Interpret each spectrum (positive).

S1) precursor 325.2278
(148.0757, 4) [C9H10NO+] (176.1072, 22) [C11H14NO+] (281.1650, 43) [C18H21N2O+] (296.1889, 19) [C19H24N2O+•] (297.1982, 2) (325.2279, 100) [precursor]
Interpretation: Ion formula C21H29N2O+; adduct and structure open. Estimated probability 1.00. It comes off at 5.1 min.

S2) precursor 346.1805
(117.0698, 5) [C9H9+] (130.0652, 100) [C9H8N+] (143.0856, 10) [C11H11+] (145.0651, 10) [C10H9O+] (173.0598, 37) [C11H9O2+] (183.1171, 6) [C14H15+] (244.1134, 7) (272.1065, 7) [C19H14NO+] (300.1744, 8) [C22H22N+] (328.1700, 15) [C23H22NO+] (346.1795, 17) [precursor]
Interpretation: Ion formula C23H24NO2+; adduct and structure open. Class: Indoles and derivatives. Estimated probability 0.99. It comes off at 5.2 min.

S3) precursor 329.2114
(95.0493, 87) [C6H7O+] (105.0700, 60) [C8H9+] (107.0856, 63) [C8H11+] (109.1014, 49) [C8H13+] (119.0856, 83) [C9H11+] (131.0855, 59) [C10H11+] (133.1010, 47) [C10H13+] (135.0804, 72) [C9H11O+] (143.0857, 46) [C11H11+] (145.1014, 100) [C11H13+] (147.0806, 56) [C10H11O+] (157.1014, 69) [C12H13+] (159.1169, 82) [C12H15+] (161.0964, 56) [C11H13O+] (171.1168, 52) [C13H15+] (173.1326, 90) [C13H17+] (187.1118, 51) [C13H15O+] (209.1327, 53) [C16H17+]
Interpretation: Ion formula C21H29O3+; adduct and structure open. Estimated probability 1.00. It comes off at 5.2 min.

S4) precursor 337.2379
(81.0702, 6) [C6H9+] (93.0699, 17) [C7H9+] (95.0858, 7) [C7H11+] (107.0857, 10) [C8H11+] (119.0856, 8) [C9H11+] (121.0649, 20) [C8H9O+] (133.0647, 11) [C9H9O+] (135.0805, 9) [C9H11O+] (135.1170, 6) [C10H15+] (137.0961, 7) [C9H13O+] (159.1169, 6) [C12H15+] (163.1118, 23) [C11H15O+] (177.1271, 7) [C12H17O+] (195.1379, 14) [C12H19O2+] (249.1495, 9) [C15H21O3+] (301.2138, 7) (305.2114, 100) [C19H29O3+] (337.2385, 7) [precursor]
Interpretation: Ion formula C20H33O4+; adduct and structure open. Estimated probability 1.00. It comes off at 5.2 min.

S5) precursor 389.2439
(94.0652, 39) [C6H8N+] (120.0445, 100) [C7H6NO+] (148.0396, 4) [C8H6NO2+] (163.1483, 5) [C12H19+] (191.1431, 9) [C13H19O+] (205.1595, 7) [C14H21O+] (209.1537, 10) [C13H21O2+] (298.2168, 33) [C20H28NO+] (326.2118, 17) [C21H28NO2+] (344.2224, 85) [C21H30NO3+]
Interpretation: Ion formula C22H33N2O4+; adduct and structure open. Estimated probability 0.99. It comes off at 5.3 min.

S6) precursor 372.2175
(94.0653, 35) [C6H8N+] (120.0445, 100) [C7H6NO+] (163.1485, 4) [C12H19+] (191.1430, 10) [C13H19O+] (205.1587, 5) [C14H21O+] (209.1540, 8) [C13H21O2+] (298.2168, 28) [C20H28NO+] (326.2116, 12) [C21H28NO2+] (344.2225, 31) [C21H30NO3+]
Interpretation: Ion formula C22H30NO4+; adduct and structure open. Estimated probability 1.00. It comes off at 5.3 min.

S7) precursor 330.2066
(94.0653, 33) [C6H8N+] (95.0857, 5) [C7H11+] (109.1014, 5) [C8H13+] (120.0445, 100) [C7H6NO+] (149.1328, 5) [C11H17+] (191.1431, 10) [C13H19O+] (195.1385, 6) [C12H19O2+] (284.2010, 29) [C19H26NO+] (312.1962, 8) [C20H26NO2+] (330.2071, 17) [precursor]
Interpretation: Ion formula C20H28NO3+; adduct and structure open. Estimated probability 0.98. It comes off at 5.4 min.

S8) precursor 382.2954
(95.0857, 62) [C7H11+] (105.0702, 23) [C8H9+] (107.0858, 16) [C8H11+] (113.0962, 31) [C7H13O+] (121.1013, 18) [C9H13+] (145.1013, 16) [C11H13+] (149.1326, 31) [C11H17+] (163.1483, 34) [C12H19+] (175.1483, 28) [C13H19+] (177.1641, 17) [C13H21+] (187.1481, 38) [C14H19+] (199.1483, 17) [C15H19+] (201.1639, 23) [C15H21+] (213.1641, 18) (215.1798, 37) (245.2269, 18) [C18H29+] (269.2267, 100) [C20H29+] (287.2373, 79) [C20H31O+]
Interpretation: Likely formula C22H36O4 ([M+NH4]+, ion C22H40NO4+). Estimated probability 0.98. It comes off at 5.4 min.

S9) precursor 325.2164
(93.0700, 100) [C7H9+] (95.0492, 88) [C6H7O+] (95.0856, 63) [C7H11+] (105.0700, 42) [C8H9+] (107.0856, 51) [C8H11+] (109.1012, 37) [C8H13+] (119.0856, 43) [C9H11+] (121.0648, 55) [C8H9O+] (121.1012, 60) [C9H13+] (133.0648, 83) [C9H9O+] (137.0961, 80) [C9H13O+] (139.1117, 34) [C9H15O+] (145.1012, 47) [C11H13+] (147.1168, 50) [C11H15+] (159.1169, 35) [C12H15+] (203.1431, 53) [C14H19O+] (215.1432, 48) [C15H19O+] (325.2163, 39) [precursor]
Interpretation: Ion formula C22H29O2+; adduct and structure open. Estimated probability 1.00. It comes off at 5.4 min.

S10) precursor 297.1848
(81.0701, 37) [C6H9+] (91.0543, 55) [C7H7+] (93.0699, 69) [C7H9+] (95.0492, 46) [C6H7O+] (95.0856, 50) [C7H11+] (105.0700, 79) [C8H9+] (107.0856, 95) [C8H11+] (119.0856, 75) [C9H11+] (121.1012, 43) [C9H13+] (131.0856, 78) [C10H11+] (133.1012, 49) [C10H13+] (135.0804, 81) [C9H11O+] (143.0856, 40) [C11H11+] (145.1012, 100) [C11H13+] (149.0961, 35) [C10H13O+] (157.1013, 41) [C12H13+] (161.0962, 59) [C11H13O+] (173.0962, 53) [C12H13O+]
Interpretation: Ion formula C20H25O2+; adduct and structure open. Estimated probability 0.93. It comes off at 5.4 min.

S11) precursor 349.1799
(91.0543, 12) [C7H7+] (105.0700, 40) [C8H9+] (107.0492, 16) [C7H7O+] (117.0699, 2) [C9H9+] (121.0285, 10) [C7H5O2+] (121.0647, 2) [C8H9O+] (135.0803, 4) [C9H11O+] (149.0962, 4) [C10H13O+] (159.0803, 2) [C11H11O+] (163.0755, 3) [C10H11O2+] (245.1176, 3) [C15H17O3+] (257.1177, 4) [C16H17O3+] (271.1331, 5) [C17H19O3+] (349.1800, 100) [precursor]
Interpretation: Likely formula C23H24O3 ([M+H]+, ion C23H25O3+). Estimated probability 0.96. It comes off at 5.5 min.

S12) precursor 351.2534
(81.0701, 6) [C6H9+] (93.0699, 8) [C7H9+] (95.0856, 4) [C7H11+] (107.0856, 7) [C8H11+] (121.1013, 18) [C9H13+] (135.1169, 5) [C10H15+] (147.1170, 5) [C11H15+] (149.0962, 24) [C10H13O+] (151.1120, 6) [C10H15O+] (153.1275, 10) [C10H17O+] (163.1119, 11) [C11H15O+] (165.0911, 6) [C10H13O2+] (181.1223, 21) [C11H17O2+] (193.0646, 4) (277.0863, 6) (319.2271, 100) [C20H31O3+] (351.2534, 16) [precursor]
Interpretation: Ion formula C21H35O4+; adduct and structure open. Estimated probability 1.00. It comes off at 5.5 min.

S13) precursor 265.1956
(95.0855, 14) [C7H11+] (107.0854, 9) [C8H11+] (109.1017, 9) [C8H13+] (119.0855, 23) [C9H11+] (121.1015, 22) [C9H13+] (128.9534, 21) (133.1008, 9) [C10H13+] (143.0857, 100) [C11H11+] (145.1015, 67) [C11H13+] (157.1013, 16) [C12H13+] (171.1170, 16) [C13H15+] (181.1019, 15) [C14H13+] (183.1161, 9) [C14H15+] (194.1098, 10) (195.1168, 19) [C15H15+] (209.1327, 36) [C16H17+] (223.1481, 76) [C17H19+] (265.1960, 87) [precursor]
Interpretation: Ion formula C20H25+; adduct and structure open. Estimated probability 1.00. It comes off at 5.5 min.

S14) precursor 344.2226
(94.0652, 33) [C6H8N+] (120.0445, 100) [C7H6NO+] (133.1010, 5) [C10H13+] (163.1481, 5) [C12H19+] (191.1429, 8) [C13H19O+] (215.1441, 7) [C15H19O+] (298.2168, 27) [C20H28NO+] (326.2118, 8) [C21H28NO2+] (344.2224, 23) [precursor]
Interpretation: Likely formula C21H29NO3 ([M+H]+, ion C21H30NO3+). Estimated probability 0.86. It comes off at 5.6 min.

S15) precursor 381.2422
(95.0858, 24) [C7H11+] (105.0698, 11) [C8H9+] (107.0856, 13) [C8H11+] (109.1010, 11) [C8H13+] (119.0858, 16) [C9H11+] (121.1012, 16) [C9H13+] (133.0649, 100) [C9H9O+] (135.0808, 10) [C9H11O+] (137.0961, 22) [C9H13O+] (139.1119, 17) [C9H15O+] (145.1013, 15) [C11H13+] (147.1167, 13) [C11H15+] (157.1015, 18) [C12H13+] (159.0806, 63) [C11H11O+] (161.0961, 14) [C11H13O+] (173.0963, 12) [C12H13O+] (191.1431, 11) [C13H19O+] (203.1433, 36) [C14H19O+]
Interpretation: Ion formula C25H33O3+; adduct and structure open. Class: Prenol lipids. Estimated probability 0.99. It comes off at 5.7 min.

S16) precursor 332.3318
(91.0544, 46) [C7H7+] (149.0600, 34) (240.2689, 25) [C16H34N+] (332.3317, 100) [precursor]
Interpretation: Ion formula C23H42N+; adduct and structure open. Estimated probability 1.00. It comes off at 5.8 min.

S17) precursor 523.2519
(223.0944, 33) [C10H16NaO4+] (323.1471, 53) [C15H24NaO6+] (423.1993, 19) [C20H32NaO8+] (523.2518, 100) [precursor]
Interpretation: Likely formula C25H40O10 ([M+Na]+, ion C25H40NaO10+). Estimated probability 0.97. It comes off at 5.9 min.
Chance of each structure for C25H40O10 [M+Na]+: 0.13 CCC1CC(=O)OC(CC)CC(=O)OC(CC)CC(=O)OC(CC)CC(=O)OC(CC)CC(=O)O1; 0.05 CC1OC(=O)C(C)C(C)OC(=O)C(C)C(C)OC(=O)C(C)C(C)OC(=O)C(C)C(C)OC(=O)C1C (in silico); 0.03 CCCC1OC(=O)C(CCC)OC(=O)C(CCC)OC(=O)C(CCC)OC(=O)C(CCC)OC1=O (in silico); 0.79 other

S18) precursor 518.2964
(83.0494, 100) [C5H7O+] (101.0598, 26) [C5H9O2+] (183.1018, 26) [C10H15O3+] (201.1121, 5) [C10H17O4+]
Interpretation: Tentative composition C25H44NO10+. Estimated probability 0.66. It comes off at 5.9 min.

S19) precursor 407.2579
(93.0701, 7) [C7H9+] (95.0856, 9) [C7H11+] (105.0701, 11) [C8H9+] (107.0858, 7) [C8H11+] (119.0859, 10) [C9H11+] (121.0648, 8) [C8H9O+] (121.1014, 7) [C9H13+] (133.0650, 100) [C9H9O+] (137.0964, 15) [C9H13O+] (139.1120, 8) [C9H15O+] (145.1012, 10) [C11H13+] (157.1020, 12) [C12H13+] (159.0807, 13) [C11H11O+] (185.0964, 7) [C13H13O+] (199.1125, 8) [C14H15O+] (203.1432, 26) [C14H19O+] (225.1281, 6) [C16H17O+] (407.2528, 15)
Interpretation: Tentative composition C27H35O3+. Estimated probability 0.75. It comes off at 6.0 min.

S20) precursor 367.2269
(95.0857, 39) [C7H11+] (107.0858, 29) [C8H11+] (119.0857, 27) [C9H11+] (121.1014, 28) [C9H13+] (131.0854, 21) [C10H11+] (133.0649, 100) [C9H9O+] (135.0804, 30) [C9H11O+] (137.0599, 48) [C8H9O2+] (137.0961, 27) [C9H13O+] (139.1116, 21) [C9H15O+] (145.1016, 25) [C11H13+] (147.1171, 34) [C11H15+] (149.0964, 29) [C10H13O+] (157.1017, 21) [C12H13+] (191.1432, 23) [C13H19O+] (203.1437, 45) [C14H19O+] (215.1432, 29) [C15H19O+] (367.2257, 25) [precursor]
Interpretation: Ion formula C24H31O3+; adduct and structure open. Estimated probability 0.98. It comes off at 6.0 min.

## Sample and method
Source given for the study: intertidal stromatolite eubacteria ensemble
Instrument: Q Exactive
Preparation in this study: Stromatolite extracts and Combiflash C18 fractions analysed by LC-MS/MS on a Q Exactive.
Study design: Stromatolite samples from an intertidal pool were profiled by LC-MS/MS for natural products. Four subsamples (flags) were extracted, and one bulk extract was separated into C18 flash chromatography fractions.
Sample: setting: intertidal pool
Data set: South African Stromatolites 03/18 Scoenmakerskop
